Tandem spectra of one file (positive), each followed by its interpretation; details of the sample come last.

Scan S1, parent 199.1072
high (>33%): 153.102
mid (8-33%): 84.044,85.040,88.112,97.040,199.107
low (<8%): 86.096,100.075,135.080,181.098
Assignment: C9H15N2O3+; most likely C9H14N2O3 as [M+H]+. No structure assigned. Likely class: Carboxylic acids and derivatives. (p = 0.97). Elutes at 2.1 min.
Ranked candidates for C9H14N2O3 [M+H]+: 2-[(2-isocyanoacetyl)amino]-4-methylpentanoic acid, [C-]#[N+]CC(=O)NC(CC(C)C)C(=O)O 25%; 4-methyl-2-(2-oxo-1H-imidazol-3-yl)pentanoic acid, CC(C)CC(C(=O)O)n1cc[nH]c1=O 7%; other 68%
Fragment ions: 84.044: C4H6NO+ loss of C5H9NO2; 85.040: C3H5N2O+ loss of C6H10O2; 97.040: C4H5N2O+ loss of C5H10O2; 153.102: C8H13N2O+ loss of CH2O2; 199.107: precursor

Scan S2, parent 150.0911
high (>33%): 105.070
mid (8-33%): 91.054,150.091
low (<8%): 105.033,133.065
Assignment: Composition C9H12NO+; not identified further. Likely class: Benzene and substituted derivatives. (p = 1.00). Elutes at 2.2 min.
Fragment ions: 91.054: C7H7+ loss of C2H5NO; 105.070: C8H9+ loss of CH3NO; 133.065: C9H9O+ loss of NH3; 150.091: precursor

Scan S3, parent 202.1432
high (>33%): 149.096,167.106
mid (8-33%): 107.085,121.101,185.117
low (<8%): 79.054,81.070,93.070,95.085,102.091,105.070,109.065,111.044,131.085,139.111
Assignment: C10H20NO3+; most likely C10H16O3 as [M+NH4]+. No structure assigned. Likely class: Lactones. (p = 0.99). Elutes at 2.2 min.
Ranked candidates for C10H16O3 [M+NH4]+: CC(=O)CCCCC1CCC(=O)O1 (in silico) 17%; CC(=O)CCC1CC(=O)OC1(C)C 3%; 6,6-dimethyl-5-(2-oxopropyl)oxan-2-one, CC(=O)CC1CCC(=O)OC1(C)C 3%; other 77%
Fragment ions: 107.085: C8H11+ loss of C2H9NO3; 109.065: C7H9O+ loss of C3H11NO2; 121.101: C9H13+ loss of CH7NO3; 139.111: C9H15O+ loss of CH5NO2; 149.096: C10H13O+ loss of 2 H2O + NH3; 167.106: C10H15O2+ loss of H2O + NH3; 185.117: C10H17O3+ loss of NH3

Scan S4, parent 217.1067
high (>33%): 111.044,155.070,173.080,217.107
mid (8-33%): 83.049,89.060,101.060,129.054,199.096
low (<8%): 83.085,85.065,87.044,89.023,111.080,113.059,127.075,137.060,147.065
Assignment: Composition C10H17O5+; not identified further. (p = 0.99). Elutes at 2.2 min.
Fragment ions: 83.049: C5H7O+ loss of C5H10O4; 89.060: C4H9O2+ loss of C6H8O3; 101.060: C5H9O2+ loss of C5H8O3; 111.044: C6H7O2+ loss of C4H10O3; 127.075: C7H11O2+ loss of C3H6O3; 129.054: C6H9O3+ loss of C4H8O2; 155.070: C8H11O3+ loss of C2H6O2; 173.080: C8H13O4+ loss of C2H4O; 199.096: C10H15O4+ loss of H2O; 217.107: precursor

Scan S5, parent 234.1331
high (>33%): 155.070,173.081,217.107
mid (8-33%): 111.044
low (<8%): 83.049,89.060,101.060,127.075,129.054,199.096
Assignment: Composition C10H20NO5+; not identified further. (p = 1.00). Elutes at 2.2 min.
Fragment ions: 111.044: C6H7O2+ loss of C4H13NO3; 129.054: C6H9O3+ loss of C4H11NO2; 155.070: C8H11O3+ loss of C2H9NO2; 173.081: C8H13O4+ loss of C2H7NO; 199.096: C10H15O4+ loss of H2O + NH3; 217.107: C10H17O5+ loss of NH3

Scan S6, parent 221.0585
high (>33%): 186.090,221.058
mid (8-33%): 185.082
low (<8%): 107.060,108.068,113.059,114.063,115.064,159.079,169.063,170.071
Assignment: C10H10ClN4+; most likely C10H9ClN4 as [M+H]+. No structure assigned. (p = 0.98). Elutes at 2.3 min.
Ranked candidates for C10H9ClN4 [M+H]+: 4-N-(6-chloropyridazin-3-yl)benzene-1,4-diamine, Nc1ccc(Nc2ccc(Cl)nn2)cc1 23%; 4-N-(5-chloropyrimidin-2-yl)benzene-1,4-diamine, Nc1ccc(Nc2ncc(Cl)cn2)cc1 4%; Nc1ccc(Nc2nccc(Cl)n2)cc1 (in silico) 3%; other 70%
Fragment ions: 185.082: C10H9N4+ loss of HCl; 186.090: C10H10N4+•; 221.058: precursor

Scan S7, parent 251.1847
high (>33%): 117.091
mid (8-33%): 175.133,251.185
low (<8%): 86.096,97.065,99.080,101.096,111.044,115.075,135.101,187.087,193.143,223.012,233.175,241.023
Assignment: C12H27O5+; most likely C12H26O5 as [M+H]+. No structure assigned. Likely class: Organooxygen compounds. (p = 1.00). Elutes at 2.3 min.
Ranked candidates for C12H26O5 [M+H]+: CC(O)COCC(C)OC(C)COCC(C)O 29%; Tetrapropylene glycol, CC(O)COC(C)COC(C)COC(C)CO 18%; CC(O)COC(C)COCC(C)OCC(C)O 17%; 1-[2-[2-(2-hydroxypropoxy)propoxy]propoxy]propan-2-ol, CC(O)COCC(C)OCC(C)OCC(C)O 9%; 3-[3-[3-(3-hydroxypropoxy)propoxy]propoxy]propan-1-ol, OCCCOCCCOCCCOCCCO 9%; other 18%
Fragment ions: 99.080: C6H11O+ loss of C6H16O4; 115.075: C6H11O2+ loss of C6H16O3; 117.091: C6H13O2+ loss of C6H14O3; 175.133: C9H19O3+ loss of C3H8O2; 251.185: precursor

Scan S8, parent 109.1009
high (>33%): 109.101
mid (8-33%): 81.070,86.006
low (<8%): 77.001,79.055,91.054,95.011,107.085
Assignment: Composition C8H13+; not identified further. (p = 1.00). Elutes at 2.3 min.
Ranked candidates for C8H14O [M+H-H2O]+: bicyclo[4.2.0]octan-1-ol, OC12CCCCC1CC2 7%; 1-prop-1-enylcyclopentan-1-ol, CC=CC1(O)CCCC1 3%; other 90%
Fragment ions: 79.055: C6H7+ loss of C2H6; 81.070: C6H9+ loss of C2H4; 109.101: precursor

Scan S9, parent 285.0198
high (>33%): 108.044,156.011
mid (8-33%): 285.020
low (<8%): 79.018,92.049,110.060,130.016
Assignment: C10H9ClN4O2S, seen as [M+H]+. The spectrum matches Sulfachloropyridazine, Clc1ccc(NS(=O)(=O)c2ccc(N)cc2)nn1 (MSI level 2). (Benzenoids > Benzene and substituted derivatives). Elutes at 2.4 min.
Fragment ions: 92.049: C6H6N+ from *c1ccc(N)cc1; 108.044: C6H6NO+ loss of C4H4ClN3OS; 110.060: C6H8NO+ loss of C4H2ClN3OS; 130.016: C4H5ClN3+ from *Nc1ccc(Cl)nn1; 156.011: C6H6NO2S+ from *S(=O)(=O)c1ccc(N)cc1; 285.020: precursor

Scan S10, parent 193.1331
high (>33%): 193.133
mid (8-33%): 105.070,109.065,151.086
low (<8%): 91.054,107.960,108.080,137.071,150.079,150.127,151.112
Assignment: C11H17N2O+; most likely C11H16N2O as [M+H]+. No structure assigned. (p = 0.97). Elutes at 2.5 min.
Fragment ions: 105.070: C8H9+ loss of C3H8N2O; 108.080: C7H10N+ loss of C4H7NO; 109.065: C7H9O+ loss of C4H8N2; 151.086: C8H11N2O+ loss of C3H6; 151.112: C10H15O+ loss of CH2N2; 193.133: precursor

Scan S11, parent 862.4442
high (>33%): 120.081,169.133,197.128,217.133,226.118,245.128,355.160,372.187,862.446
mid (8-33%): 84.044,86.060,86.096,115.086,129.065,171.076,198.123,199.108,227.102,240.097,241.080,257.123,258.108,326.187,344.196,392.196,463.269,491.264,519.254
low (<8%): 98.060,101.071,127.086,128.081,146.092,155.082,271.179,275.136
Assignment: C43H60N9O10+; most likely C43H59N9O10 as [M+H]+. No structure assigned. (p = 0.93). Elutes at 2.5 min.
Ranked candidates for C43H59N9O10 [M+H]+: CC(C)C(N)C(=O)N1CCCC1C(=O)NC(Cc1ccccc1)C(=O)NC(Cc1ccccc1)C(=O)N1CCCC1C(=O)NC(CCC(N)=O)C(=O)NC(CCC(N)=O)C(=O)O (in silico) 21%; other 79%
Fragment ions: 84.044: C4H6NO+; 86.060: C4H8NO+; 86.096: C5H12N+; 98.060: C5H8NO+; 101.071: C4H9N2O+; 115.086: C5H11N2O+; 120.081: C8H10N+; 127.086: C6H11N2O+; 128.081: C5H10N3O+; 129.065: C5H9N2O2+; 146.092: C5H12N3O2+; 155.082: C7H11N2O2+; 169.133: C9H17N2O+; 171.076: C7H11N2O3+; 197.128: C10H17N2O2+; 198.123: C9H16N3O2+; 199.108: C9H15N2O3+; 217.133: C13H17N2O+; 226.118: C10H16N3O3+; 227.102: C10H15N2O4+; 240.097: C10H14N3O4+; 245.128: C14H17N2O2+; 326.187: C19H24N3O2+; 344.196: C19H26N3O3+; 862.446: precursor

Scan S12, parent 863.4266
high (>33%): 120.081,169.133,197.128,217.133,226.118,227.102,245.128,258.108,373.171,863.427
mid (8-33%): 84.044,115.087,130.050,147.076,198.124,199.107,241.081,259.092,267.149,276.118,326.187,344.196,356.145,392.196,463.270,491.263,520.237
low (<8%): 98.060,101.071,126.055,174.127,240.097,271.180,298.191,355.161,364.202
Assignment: C43H59N8O11+; most likely C43H58N8O11 as [M+H]+. No structure assigned. Likely class: Peptidomimetics. (p = 0.97). Elutes at 2.6 min.
Fragment ions: 84.044: C4H6NO+; 98.060: C5H8NO+; 101.071: C4H9N2O+; 115.087: C5H11N2O+; 120.081: C8H10N+; 126.055: C6H8NO2+; 130.050: C5H8NO3+; 147.076: C5H11N2O3+; 169.133: C9H17N2O+; 174.127: C12H16N+; 197.128: C10H17N2O2+; 198.124: C9H16N3O2+; 199.107: C9H15N2O3+; 217.133: C13H17N2O+; 226.118: C10H16N3O3+; 227.102: C10H15N2O4+; 240.097: C10H14N3O4+; 241.081: C10H13N2O5+; 245.128: C14H17N2O2+; 258.108: C10H16N3O5+; 259.092: C10H15N2O6+; 267.149: C17H19N2O+; 271.180: C17H23N2O+; 276.118: C10H18N3O6+; 298.191: C18H24N3O+; 326.187: C19H24N3O2+; 344.196: C19H26N3O3+; 364.202: C22H26N3O2+; 863.427: precursor

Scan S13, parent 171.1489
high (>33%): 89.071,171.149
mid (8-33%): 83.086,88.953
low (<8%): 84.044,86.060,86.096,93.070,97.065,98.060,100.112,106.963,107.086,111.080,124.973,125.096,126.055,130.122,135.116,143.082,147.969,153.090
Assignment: C9H19N2O+; most likely C9H18N2O as [M+H]+. No structure assigned. (p = 0.93). Elutes at 2.6 min.
Ranked candidates for C9H18N2O [M+H]+: 2-amino-N-cyclohexylpropanamide, CC(N)C(=O)NC1CCCCC1 14%; 1-Cyclohexyl-3-ethylurea, CCNC(=O)NC1CCCCC1 6%; other 80%
Fragment ions: 83.086: C6H11+ loss of C3H8N2O; 89.071: C3H9N2O+ loss of C6H10; 100.112: C6H14N+ loss of C3H5NO; 171.149: precursor

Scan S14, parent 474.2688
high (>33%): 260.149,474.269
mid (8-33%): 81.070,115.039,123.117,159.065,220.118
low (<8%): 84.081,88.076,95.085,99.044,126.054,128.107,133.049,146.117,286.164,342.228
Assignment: C23H40NO9+; most likely C23H39NO9 as [M+H]+. No structure assigned. Likely class: Carboxylic acids and derivatives. (p = 0.94). Elutes at 2.7 min.
Ranked candidates for C23H39NO9 [M+H]+: COC(=O)CCC(=O)OCCOCCN1C(C)(C)CC(OC(=O)CCC(=O)OC)CC1(C)C (in silico) 22%; other 78%
Fragment ions: 81.070: C6H9+; 84.081: C5H10N+; 115.039: C5H7O3+; 123.117: C9H15+; 128.107: C7H14NO+; 146.117: C7H16NO2+; 159.065: C7H11O4+; 220.118: C9H18NO5+; 260.149: C12H22NO5+; 286.164: C14H24NO5+ loss of C9H16O4; 474.269: precursor

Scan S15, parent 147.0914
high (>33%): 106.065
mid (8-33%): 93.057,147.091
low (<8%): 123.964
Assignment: Composition C9H11N2+; not identified further. (p = 1.00). Elutes at 2.7 min.
Fragment ions: 93.057: C6H7N+•; 106.065: C7H8N+ loss of C2H3N; 147.091: precursor

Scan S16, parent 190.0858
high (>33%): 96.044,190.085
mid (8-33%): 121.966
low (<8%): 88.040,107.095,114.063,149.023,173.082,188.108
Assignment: Composition C11H12NO2+; not identified further. (p = 0.98). Elutes at 2.8 min.
Fragment ions: 96.044: C5H6NO+ loss of C6H6O; 190.085: precursor

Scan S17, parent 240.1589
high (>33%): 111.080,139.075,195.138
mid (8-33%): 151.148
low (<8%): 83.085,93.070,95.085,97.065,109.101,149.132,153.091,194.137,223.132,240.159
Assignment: Composition C13H22NO3+; not identified further. (p = 0.99). Elutes at 2.8 min.
Fragment ions: 111.080: C7H11O+ loss of C6H11NO2; 139.075: C8H11O2+ loss of C5H11NO; 151.148: C11H19+ loss of C2H3NO3; 195.138: C12H19O2+ loss of CH3NO; 223.132: C13H19O3+ loss of NH3; 240.159: precursor

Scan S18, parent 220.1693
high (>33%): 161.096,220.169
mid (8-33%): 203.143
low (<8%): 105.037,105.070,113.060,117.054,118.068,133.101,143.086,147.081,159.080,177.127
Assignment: Composition C14H22NO+; not identified further. (p = 1.00). Elutes at 2.8 min.
Fragment ions: 147.081: C10H11O+ loss of C4H11N; 161.096: C11H13O+ loss of C3H9N; 177.127: C12H17O+ loss of C2H5N; 203.143: C14H19O+ loss of NH3; 220.169: precursor

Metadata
Organism: Homo sapiens
Acquired on: Q Exactive
Preparation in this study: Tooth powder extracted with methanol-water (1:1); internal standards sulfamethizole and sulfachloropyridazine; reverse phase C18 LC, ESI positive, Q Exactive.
Clinical group: no disease reported
Material: tooth powder
Extract: methanol-water (1:1)
Method: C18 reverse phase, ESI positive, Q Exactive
Title: phase2 1000 teeth
MassIVE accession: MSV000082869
